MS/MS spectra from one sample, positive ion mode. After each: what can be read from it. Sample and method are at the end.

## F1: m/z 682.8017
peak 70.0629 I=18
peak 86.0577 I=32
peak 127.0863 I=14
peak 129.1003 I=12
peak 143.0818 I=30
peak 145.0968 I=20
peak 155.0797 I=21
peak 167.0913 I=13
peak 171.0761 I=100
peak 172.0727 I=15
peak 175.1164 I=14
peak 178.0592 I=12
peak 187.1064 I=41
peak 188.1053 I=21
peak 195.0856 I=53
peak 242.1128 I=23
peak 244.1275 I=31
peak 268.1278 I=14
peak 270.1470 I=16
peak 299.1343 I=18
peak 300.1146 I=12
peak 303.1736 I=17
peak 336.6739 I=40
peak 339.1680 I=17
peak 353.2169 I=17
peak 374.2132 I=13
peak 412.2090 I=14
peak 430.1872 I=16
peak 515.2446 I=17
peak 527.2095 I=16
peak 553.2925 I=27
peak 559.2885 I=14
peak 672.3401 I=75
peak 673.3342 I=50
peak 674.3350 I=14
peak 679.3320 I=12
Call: Unassigned. RT = 2.6 min

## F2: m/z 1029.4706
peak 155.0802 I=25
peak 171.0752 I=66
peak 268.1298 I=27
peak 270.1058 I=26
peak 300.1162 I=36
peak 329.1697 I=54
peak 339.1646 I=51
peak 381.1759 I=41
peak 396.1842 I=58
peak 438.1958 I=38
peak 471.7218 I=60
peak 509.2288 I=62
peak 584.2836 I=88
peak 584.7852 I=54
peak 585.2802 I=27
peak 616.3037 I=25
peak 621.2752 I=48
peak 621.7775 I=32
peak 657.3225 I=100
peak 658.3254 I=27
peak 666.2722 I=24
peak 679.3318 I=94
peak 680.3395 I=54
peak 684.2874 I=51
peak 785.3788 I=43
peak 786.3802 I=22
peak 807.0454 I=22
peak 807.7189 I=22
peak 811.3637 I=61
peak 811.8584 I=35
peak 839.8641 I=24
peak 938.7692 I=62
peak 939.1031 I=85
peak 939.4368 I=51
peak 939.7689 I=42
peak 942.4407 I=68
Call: Unknown. RT = 3.2 min

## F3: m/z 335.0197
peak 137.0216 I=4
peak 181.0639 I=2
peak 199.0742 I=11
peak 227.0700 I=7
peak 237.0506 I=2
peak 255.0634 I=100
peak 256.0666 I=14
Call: Ion C15H11O7S+, likely [M+H]+ of C15H10O7S; structure open. Estimated probability 0.98. RT = 3.4 min.
Possible structures for C15H10O7S [M+H]+ (probability): [3-(4-hydroxyphenyl)-4-oxochromen-7-yl] hydrogen sulfate, O=c1c(-c2ccc(O)cc2)coc2cc(OS(=O)(=O)O)ccc12, p=0.19 | Daidzein 4'-sulfate, O=c1c(-c2ccc(OS(=O)(=O)O)cc2)coc2cc(O)ccc12, p=0.12 | none of these, p=0.69
Assigned peaks: 199.0742: C13H11O2+ | 227.0700: C14H11O3+ | 255.0634: C15H11O4+

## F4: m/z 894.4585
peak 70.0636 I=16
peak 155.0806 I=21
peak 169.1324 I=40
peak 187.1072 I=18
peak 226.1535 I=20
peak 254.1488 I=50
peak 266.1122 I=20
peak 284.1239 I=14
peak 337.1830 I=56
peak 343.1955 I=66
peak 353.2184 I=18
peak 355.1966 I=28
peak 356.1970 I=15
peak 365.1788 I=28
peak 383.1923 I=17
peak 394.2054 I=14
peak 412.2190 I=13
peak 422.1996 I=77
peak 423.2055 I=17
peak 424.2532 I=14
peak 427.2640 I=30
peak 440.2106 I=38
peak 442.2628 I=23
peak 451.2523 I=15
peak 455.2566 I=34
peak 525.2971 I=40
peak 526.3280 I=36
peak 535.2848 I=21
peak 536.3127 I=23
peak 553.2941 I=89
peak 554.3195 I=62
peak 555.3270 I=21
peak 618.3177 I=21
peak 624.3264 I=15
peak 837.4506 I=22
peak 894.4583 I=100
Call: Unknown. RT = 3.5 min

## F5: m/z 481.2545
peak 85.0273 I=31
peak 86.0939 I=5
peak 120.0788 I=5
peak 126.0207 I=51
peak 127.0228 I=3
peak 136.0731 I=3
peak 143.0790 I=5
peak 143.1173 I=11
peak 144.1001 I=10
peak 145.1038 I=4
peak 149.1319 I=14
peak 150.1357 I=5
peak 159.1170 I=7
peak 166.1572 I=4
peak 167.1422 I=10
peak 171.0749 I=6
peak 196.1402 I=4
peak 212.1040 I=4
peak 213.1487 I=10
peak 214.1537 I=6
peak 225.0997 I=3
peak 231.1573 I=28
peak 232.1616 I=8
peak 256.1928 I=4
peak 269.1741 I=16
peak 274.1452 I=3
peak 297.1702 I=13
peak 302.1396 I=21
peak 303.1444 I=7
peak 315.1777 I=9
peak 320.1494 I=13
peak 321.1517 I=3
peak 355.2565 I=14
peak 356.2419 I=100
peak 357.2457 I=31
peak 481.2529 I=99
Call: Ion C21H41N2O8S+, likely [M+H]+ of C21H40N2O8S; structure open. Estimated probability 0.94. RT = 3.6 min.
Possible structures for C21H40N2O8S [M+H]+ (probability): C[N+](C)(C)CC(CC(=O)[O-])OC(=O)CCCCCCCCCCC(=O)NCCS(=O)(=O)O (in silico), p=0.22 | none of these, p=0.78
Assigned peaks: 85.0273: C4H5O2+ | 120.0788: C8H10N+ | 126.0207: C2H8NO3S+ | 143.1173: C7H15N2O+ | 144.1001: C7H14NO2+ | 149.1319: C11H17+ | 159.1170: C12H15+ | 167.1422: C11H19O+ | 171.0749: C7H11N2O3+ | 213.1487: C12H21O3+ | 231.1573: C12H23O4+ | 269.1741: C15H25O4+ | 302.1396: C14H24NO4S+ | 320.1494: C14H26NO5S+ | 355.2565: C19H35N2O4+ | 356.2419: C19H34NO5+ | 481.2529: precursor

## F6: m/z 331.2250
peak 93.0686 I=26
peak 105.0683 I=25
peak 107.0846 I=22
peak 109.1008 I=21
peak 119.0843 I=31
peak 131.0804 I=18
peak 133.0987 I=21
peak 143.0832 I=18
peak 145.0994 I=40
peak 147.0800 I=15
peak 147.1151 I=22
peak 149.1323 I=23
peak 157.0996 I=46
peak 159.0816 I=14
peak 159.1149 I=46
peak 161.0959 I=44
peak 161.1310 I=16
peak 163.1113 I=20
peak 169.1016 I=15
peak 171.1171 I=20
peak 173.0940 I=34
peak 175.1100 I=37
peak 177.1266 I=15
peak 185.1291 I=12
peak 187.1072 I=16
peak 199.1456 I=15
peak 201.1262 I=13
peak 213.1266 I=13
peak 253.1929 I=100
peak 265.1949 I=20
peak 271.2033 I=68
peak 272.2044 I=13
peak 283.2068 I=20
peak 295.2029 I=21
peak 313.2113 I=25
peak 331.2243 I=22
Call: Ion formula C21H31O3+; adduct and structure open. Estimated probability 1.00. RT = 3.7 min.
Possible structures for C21H30O3 [M+H]+ (probability): CC(=O)OC1CCC2(C)C(CCC3C4=CCC(=O)C4(C)CCC32)C1, p=0.10 | CC(=O)OC1CCC2(C)C(CCC3C4=CC(=O)CC4(C)CCC32)C1, p=0.07 | CC(=O)OC1CCC2(C)C(CCC3C4CCC(=O)C(C)=C4CC32)C1, p=0.05 | CC(=O)OC1CCC2(C)C3=CC(=O)C4(C)CCCC4C3CCC2C1, p=0.04 | none of these, p=0.74
Assigned peaks: 93.0686: C7H9+ | 105.0683: C8H9+ | 107.0846: C8H11+ | 109.1008: C8H13+ | 119.0843: C9H11+ | 143.0832: C11H11+ | 145.0994: C11H13+ | 147.0800: C10H11O+ | 147.1151: C11H15+ | 149.1323: C11H17+ | 157.0996: C12H13+ | 159.0816: C11H11O+ | 159.1149: C12H15+ | 161.0959: C11H13O+ | 161.1310: C12H17+ | 163.1113: C11H15O+ | 169.1016: C13H13+ | 171.1171: C13H15+ | 173.0940: C12H13O+ | 175.1100: C12H15O+ | 177.1266: C12H17O+ | 199.1456: C15H19+ | 201.1262: C14H17O+ | 213.1266: C15H17O+ | 253.1929: C19H25+ | 265.1949: C20H25+ | 271.2033: C19H27O+ | 283.2068: C20H27O+ | 295.2029: C21H27O+ | 313.2113: C21H29O2+ | 331.2243: precursor

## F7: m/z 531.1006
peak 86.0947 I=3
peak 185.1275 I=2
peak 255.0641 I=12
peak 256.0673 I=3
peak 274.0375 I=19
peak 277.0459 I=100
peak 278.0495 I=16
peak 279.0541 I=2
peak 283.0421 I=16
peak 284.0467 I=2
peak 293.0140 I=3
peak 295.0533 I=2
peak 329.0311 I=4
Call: Ion formula C30H20NaO8+; adduct and structure open. Estimated probability 0.99. RT = 3.9 min.
Assigned peaks: 329.0311: C16H9O8+

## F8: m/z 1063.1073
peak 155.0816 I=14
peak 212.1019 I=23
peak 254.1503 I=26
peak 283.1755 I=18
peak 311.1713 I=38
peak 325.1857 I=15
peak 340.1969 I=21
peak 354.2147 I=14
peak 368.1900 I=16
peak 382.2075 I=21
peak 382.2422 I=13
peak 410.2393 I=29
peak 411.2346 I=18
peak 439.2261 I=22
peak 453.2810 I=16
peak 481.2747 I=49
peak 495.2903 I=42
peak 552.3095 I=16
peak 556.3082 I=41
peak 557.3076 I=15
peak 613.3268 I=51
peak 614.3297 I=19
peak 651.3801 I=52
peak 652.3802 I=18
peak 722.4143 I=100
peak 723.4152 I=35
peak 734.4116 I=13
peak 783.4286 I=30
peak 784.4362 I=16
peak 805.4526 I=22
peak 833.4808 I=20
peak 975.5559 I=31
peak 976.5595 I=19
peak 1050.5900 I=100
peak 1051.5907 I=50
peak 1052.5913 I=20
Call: Unknown. RT = 4.2 min

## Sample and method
Source: Acinonyx jubatus
Instrument: maXis
Title: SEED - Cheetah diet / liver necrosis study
